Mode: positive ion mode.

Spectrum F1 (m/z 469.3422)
strong (>30%): 159.0919 [C10H11N2+] 188.0707 [C11H10NO2+] 205.0970 [C11H13N2O2+]
medium (5-30%): 95.0857 [C7H11+] 107.0852 [C8H11+] 109.1009 [C8H13+] 119.0857 [C9H11+] 121.1014 [C9H13+] 146.0601 [C9H8NO+] 147.1169 [C11H15+] 161.1329 [C12H17+] 163.1478 [C12H19+] 175.1482 [C13H19+] 177.1633 [C13H21+] 187.1481 [C14H19+] 189.1641 [C14H21+] 201.1643 [C15H21+] 215.1796 [C16H23+] 409.3473 410.3502 427.3581 428.3593
ID: Ion C29H45N2O3+, likely [M+H]+ of C29H44N2O3; structure open. Eluted at 8.0 min.

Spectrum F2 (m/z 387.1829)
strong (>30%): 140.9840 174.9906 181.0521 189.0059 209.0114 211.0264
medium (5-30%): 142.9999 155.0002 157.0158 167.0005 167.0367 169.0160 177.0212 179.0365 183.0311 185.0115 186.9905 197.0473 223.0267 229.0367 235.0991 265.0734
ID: Not annotated. Eluted at 8.1 min.

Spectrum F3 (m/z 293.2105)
strong (>30%): 151.1118 [C10H15O+]
medium (5-30%): 71.0858 [C5H11+] 99.0804 [C6H11O+] 177.1271 [C12H17O+] 184.8896 293.2112 [precursor]
weak (<5%): 57.0704 81.0338 81.0701 85.0648 95.0492 95.0850 119.0860 137.0960 141.0912 152.1143 168.0158
ID: The ion is C18H29O3+. Eluted at 8.1 min.

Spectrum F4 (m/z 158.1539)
strong (>30%): 90.9767 102.0914 [C5H12NO+ loss of C4H8] 158.1541 [precursor]
medium (5-30%): 57.0704 [C4H9+] 112.1121 [C7H14N+ loss of C2H6O]
weak (<5%): 56.0500 64.9777 76.9331 86.0964 [C5H12N+ loss of C4H8O] 103.0948 117.9596 135.9702
ID: Ion C9H20NO+, likely [M+H]+ of C9H19NO; structure open. Eluted at 8.2 min.

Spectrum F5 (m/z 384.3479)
strong (>30%): 83.0856 [C6H11+] 97.1011 [C7H13+] 338.3418 [C22H44NO+ loss of CH2O2]
medium (5-30%): 57.0704 [C4H9+] 67.0547 [C5H7+] 69.0703 [C5H9+] 71.0859 [C5H11+] 81.0701 [C6H9+] 85.1012 [C6H13+] 95.0855 [C7H11+] 107.0852 [C8H11+] 109.1012 [C8H13+] 111.1169 [C8H15+] 114.0912 [C6H12NO+] 121.1011 [C9H13+] 123.1171 [C9H15+] 128.1075 [C7H14NO+] 135.1168 [C10H15+] 149.1329 [C11H17+] 163.1486 [C12H19+] 303.3039 [C22H39+ loss of CH7NO3] 321.3146 [C22H41O+ loss of CH5NO2]
ID: Ion C23H46NO3+, likely [M+H]+ of C23H45NO3; structure open. Eluted at 8.3 min.

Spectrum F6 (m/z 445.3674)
strong (>30%): 165.0911 [C10H13O2+]
medium (5-30%): 57.0704 [C4H9+] 69.0702 [C5H9+] 71.0859 [C5H11+] 81.0700 [C6H9+] 83.0856 [C6H11+] 95.0857 [C7H11+] 97.1011 [C7H13+] 109.1014 [C8H13+] 149.0959 [C10H13O+] 163.1115 [C11H15O+] 166.0945 191.1068 [C12H15O2+] 205.1220 [C13H17O2+] 377.2429 427.3570 [C29H47O2+ loss of H2O]
weak (<5%): 55.0546 177.0903 179.1073 203.1067 219.1378 231.1389
ID: The ion is C29H49O3+. Eluted at 8.3 min.

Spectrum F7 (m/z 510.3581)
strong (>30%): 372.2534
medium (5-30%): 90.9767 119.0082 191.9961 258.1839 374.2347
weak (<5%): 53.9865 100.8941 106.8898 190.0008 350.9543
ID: Unknown. Eluted at 8.3 min.

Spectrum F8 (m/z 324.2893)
strong (>30%): 57.0703 [C4H9+] 69.0702 [C5H9+] 71.0858 [C5H11+] 81.0700 [C6H9+] 83.0857 [C6H11+] 85.1012 [C6H13+] 95.0856 [C7H11+] 97.1012 [C7H13+] 107.0856 [C8H11+] 109.1011 [C8H13+] 121.1012 [C9H13+] 125.0960 [C8H13O+] 135.1170 [C10H15+] 139.1116 [C9H15O+] 149.1325 [C11H17+] 153.1267 [C10H17O+] 163.1481 [C12H19+] 247.2420 [C18H31+ loss of C2H7NO2] 265.2522 [C18H33O+ loss of C2H5NO]
medium (5-30%): 97.0647 [C6H9O+] 111.1169 [C8H15+] 123.1169 [C9H15+]
ID: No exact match. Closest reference: FA 18:1 amide ([M+H]+ 282.2791), shifted by +42.0106 (+C2H2O). Likely C20H37NO2, observed as [M+H]+. Most simply an acetyl group added, position undetermined. The scaffold is a hypothesis. Eluted at 8.4 min.

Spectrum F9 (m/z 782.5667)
strong (>30%): 86.0965 [C5H12N+] 146.9818 [C2H5NaO4P+]
medium (5-30%): 57.0704 [C4H9+] 69.0702 [C5H9+] 71.0858 [C5H11+] 81.0700 [C6H9+] 83.0856 [C6H11+] 95.0855 [C7H11+] 184.0734 577.5192 599.5013 723.4939 [C39H73NaO8P+ loss of C3H9N]
weak (<5%): 55.0547 67.0546 [C5H7+] 71.0732 85.1012 97.1012 109.1012 [C8H13+] 121.1011 600.5046 782.5677 [precursor]
ID: [M+Na]+ of PC 34:1, C42H82NO8P. Eluted at 8.4 min.

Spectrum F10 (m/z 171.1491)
strong (>30%): 72.0447 [C3H6NO+ loss of C6H13N] 89.0710 [C3H9N2O+ loss of C6H10] 100.1121 [C6H14N+ loss of C3H5NO] 171.1495 [precursor]
medium (5-30%): 55.0549 [C4H7+] 62.9824 83.0857 [C6H11+ loss of C3H8N2O] 84.0446 [C4H6NO+ loss of C5H13N] 130.0509 130.0613
weak (<5%): 56.9514 88.0504 116.0258 148.8193 155.1339 164.0167
ID: Ion C9H19N2O+, likely [M+H]+ of C9H18N2O; structure open. Eluted at 8.5 min.

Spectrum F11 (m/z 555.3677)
strong (>30%): 197.0808 [C10H13O4+]
medium (5-30%): 81.0701 [C6H9+] 93.0699 [C7H9+] 95.0856 [C7H11+] 107.0855 [C8H11+] 109.1012 [C8H13+] 121.1012 [C9H13+] 135.1167 [C10H15+] 149.1326 [C11H17+] 181.0860 [C10H13O3+] 237.1120 [C13H17O4+]
weak (<5%): 119.0855 123.1169 [C9H15+] 133.1012 147.1169 151.0752 161.1328 169.0858 [C9H13O3+] 195.1015 198.0842 231.1017 [C14H15O3+] 235.0962
ID: The ion is C34H51O6+. Eluted at 8.6 min.

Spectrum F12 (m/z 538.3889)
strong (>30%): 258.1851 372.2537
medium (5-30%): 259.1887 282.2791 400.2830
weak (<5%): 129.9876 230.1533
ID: Unassigned. Eluted at 8.8 min.
